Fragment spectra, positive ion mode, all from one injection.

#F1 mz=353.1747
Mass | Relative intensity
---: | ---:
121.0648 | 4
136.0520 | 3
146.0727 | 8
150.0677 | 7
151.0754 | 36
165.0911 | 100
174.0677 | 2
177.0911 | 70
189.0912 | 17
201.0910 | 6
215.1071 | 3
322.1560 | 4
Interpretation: Tentative composition C22H25O4+. It comes off at 8.0 min.

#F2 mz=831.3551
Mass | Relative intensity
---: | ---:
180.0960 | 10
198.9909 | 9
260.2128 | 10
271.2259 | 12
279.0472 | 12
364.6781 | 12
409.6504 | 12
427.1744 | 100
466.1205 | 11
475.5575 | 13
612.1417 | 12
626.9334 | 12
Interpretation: No confident match or formula. It comes off at 8.0 min.

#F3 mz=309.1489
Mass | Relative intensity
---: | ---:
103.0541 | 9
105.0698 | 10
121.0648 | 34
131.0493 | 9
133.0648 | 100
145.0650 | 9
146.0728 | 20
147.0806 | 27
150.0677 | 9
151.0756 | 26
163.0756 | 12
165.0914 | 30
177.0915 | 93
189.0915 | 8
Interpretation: Ion formula C20H21O3+; adduct and structure open. It comes off at 8.0 min.

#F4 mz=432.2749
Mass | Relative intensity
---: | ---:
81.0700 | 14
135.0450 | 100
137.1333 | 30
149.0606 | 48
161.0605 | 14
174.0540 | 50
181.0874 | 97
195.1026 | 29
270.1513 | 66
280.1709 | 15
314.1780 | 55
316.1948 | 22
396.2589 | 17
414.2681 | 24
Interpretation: Unknown. It comes off at 8.0 min.

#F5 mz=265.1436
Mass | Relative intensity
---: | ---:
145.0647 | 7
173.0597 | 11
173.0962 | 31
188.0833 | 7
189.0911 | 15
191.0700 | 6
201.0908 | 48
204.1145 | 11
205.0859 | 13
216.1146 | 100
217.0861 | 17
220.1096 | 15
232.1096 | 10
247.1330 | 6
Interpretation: Ion formula C15H21O4+; adduct and structure open. It comes off at 7.9 min.

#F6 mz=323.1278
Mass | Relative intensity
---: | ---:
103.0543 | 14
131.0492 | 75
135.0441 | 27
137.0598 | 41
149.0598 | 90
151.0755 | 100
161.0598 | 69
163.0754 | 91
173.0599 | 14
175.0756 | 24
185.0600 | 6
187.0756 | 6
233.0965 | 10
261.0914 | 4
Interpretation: Ion formula C20H19O4+; adduct and structure open. It comes off at 7.8 min.

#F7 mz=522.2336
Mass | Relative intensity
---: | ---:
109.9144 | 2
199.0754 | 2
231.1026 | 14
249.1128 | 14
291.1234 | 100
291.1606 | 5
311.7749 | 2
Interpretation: C26H36NO10+; most likely C26H32O10 as [M+NH4]+. No structure assigned. It comes off at 7.9 min.
Possible structures for C26H32O10 [M+NH4]+ (probability): COc1cc(C2c3c(cc(OC)c(O)c3OC)CC(COC(C)=O)C2COC(C)=O)cc(OC)c1O: 46%; something else: 54%

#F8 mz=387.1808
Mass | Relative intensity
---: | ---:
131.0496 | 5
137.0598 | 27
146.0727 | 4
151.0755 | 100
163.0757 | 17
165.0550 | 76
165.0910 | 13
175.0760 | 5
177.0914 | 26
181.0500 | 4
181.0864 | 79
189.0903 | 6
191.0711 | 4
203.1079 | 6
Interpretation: Ion formula C22H27O6+; adduct and structure open. It comes off at 7.9 min.

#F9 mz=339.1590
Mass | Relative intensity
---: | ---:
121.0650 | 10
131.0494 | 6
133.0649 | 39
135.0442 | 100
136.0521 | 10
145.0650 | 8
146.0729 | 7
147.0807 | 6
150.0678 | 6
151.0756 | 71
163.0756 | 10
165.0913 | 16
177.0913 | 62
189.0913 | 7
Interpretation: Ion formula C21H23O4+; adduct and structure open. It comes off at 8.0 min.

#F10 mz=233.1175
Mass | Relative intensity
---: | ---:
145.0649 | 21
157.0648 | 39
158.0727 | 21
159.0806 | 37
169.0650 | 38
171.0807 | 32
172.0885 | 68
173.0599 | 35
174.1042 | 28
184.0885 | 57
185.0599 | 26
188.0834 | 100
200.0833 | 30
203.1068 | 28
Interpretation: Ion formula C14H17O3+; adduct and structure open. It comes off at 8.1 min.

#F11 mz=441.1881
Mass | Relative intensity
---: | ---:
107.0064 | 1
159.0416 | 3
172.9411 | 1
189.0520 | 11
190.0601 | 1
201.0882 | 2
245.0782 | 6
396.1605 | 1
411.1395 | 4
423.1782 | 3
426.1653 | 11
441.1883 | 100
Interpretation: C23H30NaO7+; most likely C23H30O7 as [M+Na]+. No structure assigned. It comes off at 8.1 min.

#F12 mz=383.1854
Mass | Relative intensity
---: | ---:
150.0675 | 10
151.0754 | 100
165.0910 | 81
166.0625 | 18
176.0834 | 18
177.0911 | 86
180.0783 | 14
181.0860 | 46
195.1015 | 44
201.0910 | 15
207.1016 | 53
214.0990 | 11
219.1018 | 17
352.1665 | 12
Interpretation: Ion formula C23H27O5+; adduct and structure open. It comes off at 8.1 min.

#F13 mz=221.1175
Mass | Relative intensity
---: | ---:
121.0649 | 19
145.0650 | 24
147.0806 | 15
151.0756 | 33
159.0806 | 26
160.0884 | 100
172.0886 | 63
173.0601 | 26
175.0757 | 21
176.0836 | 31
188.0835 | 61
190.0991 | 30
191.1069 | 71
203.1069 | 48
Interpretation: Ion formula C13H17O3+; adduct and structure open. It comes off at 8.0 min.

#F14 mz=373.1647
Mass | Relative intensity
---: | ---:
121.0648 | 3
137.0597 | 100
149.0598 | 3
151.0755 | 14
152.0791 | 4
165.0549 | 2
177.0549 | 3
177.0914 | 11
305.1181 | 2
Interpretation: Neutral formula C21H24O6 ([M+H]+); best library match arctigenin, SMILES COc1cc(CC2C(=O)OCC2Cc2ccc(OC)c(OC)c2)ccc1O. Belongs to Lignans, neolignans and related compounds > Furanoid lignans. It comes off at 8.1 min.

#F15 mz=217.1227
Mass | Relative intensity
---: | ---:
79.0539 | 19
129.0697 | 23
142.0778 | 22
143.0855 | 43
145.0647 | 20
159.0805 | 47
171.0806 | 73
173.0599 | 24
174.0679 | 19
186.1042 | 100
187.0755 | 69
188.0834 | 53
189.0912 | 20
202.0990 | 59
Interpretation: Ion formula C14H17O2+; adduct and structure open. It comes off at 8.0 min.

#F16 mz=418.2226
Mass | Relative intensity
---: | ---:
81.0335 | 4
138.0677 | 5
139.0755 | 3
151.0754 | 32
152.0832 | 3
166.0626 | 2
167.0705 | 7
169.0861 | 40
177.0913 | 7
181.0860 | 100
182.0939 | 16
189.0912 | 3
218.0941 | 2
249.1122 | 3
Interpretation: Ion formula C23H32NO6+; adduct and structure open. It comes off at 8.1 min.

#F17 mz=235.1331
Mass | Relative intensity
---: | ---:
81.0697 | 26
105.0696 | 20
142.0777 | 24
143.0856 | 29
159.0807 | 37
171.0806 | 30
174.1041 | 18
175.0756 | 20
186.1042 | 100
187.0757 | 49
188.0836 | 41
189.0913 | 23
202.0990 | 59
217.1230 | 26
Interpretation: Ion formula C14H19O3+; adduct and structure open. It comes off at 8.0 min.

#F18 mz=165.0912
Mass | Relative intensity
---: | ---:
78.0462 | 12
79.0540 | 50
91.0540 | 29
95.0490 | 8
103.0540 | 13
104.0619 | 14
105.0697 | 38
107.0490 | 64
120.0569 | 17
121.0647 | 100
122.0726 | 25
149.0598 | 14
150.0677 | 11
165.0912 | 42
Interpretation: Ion formula C10H13O2+; adduct and structure open. Possibly formed in the source. It comes off at 8.0 min.

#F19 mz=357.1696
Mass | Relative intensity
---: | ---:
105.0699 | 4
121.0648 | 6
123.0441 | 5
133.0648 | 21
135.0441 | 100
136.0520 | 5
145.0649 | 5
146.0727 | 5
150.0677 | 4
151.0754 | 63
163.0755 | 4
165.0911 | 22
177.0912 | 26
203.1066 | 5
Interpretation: C21H25O5+; most likely C21H24O5 as [M+H]+. No structure assigned. It comes off at 8.0 min.

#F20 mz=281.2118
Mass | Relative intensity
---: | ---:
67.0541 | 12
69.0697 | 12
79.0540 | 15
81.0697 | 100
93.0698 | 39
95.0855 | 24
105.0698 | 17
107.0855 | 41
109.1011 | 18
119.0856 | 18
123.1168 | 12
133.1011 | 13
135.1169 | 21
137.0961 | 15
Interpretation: Ion formula C17H29O3+; adduct and structure open. It comes off at 7.7 min.

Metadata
Organism: Piper
MS platform: Orbitrap ID-X
Study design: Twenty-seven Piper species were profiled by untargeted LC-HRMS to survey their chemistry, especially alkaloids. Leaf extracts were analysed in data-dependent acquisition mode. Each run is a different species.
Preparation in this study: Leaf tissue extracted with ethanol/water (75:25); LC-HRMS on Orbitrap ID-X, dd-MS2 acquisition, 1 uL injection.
Material: leaf
Extract: ethanol/water 75:25
Method: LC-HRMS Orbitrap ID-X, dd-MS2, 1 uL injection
Dataset: Piper Plants LC-HRMS Screening
Tags: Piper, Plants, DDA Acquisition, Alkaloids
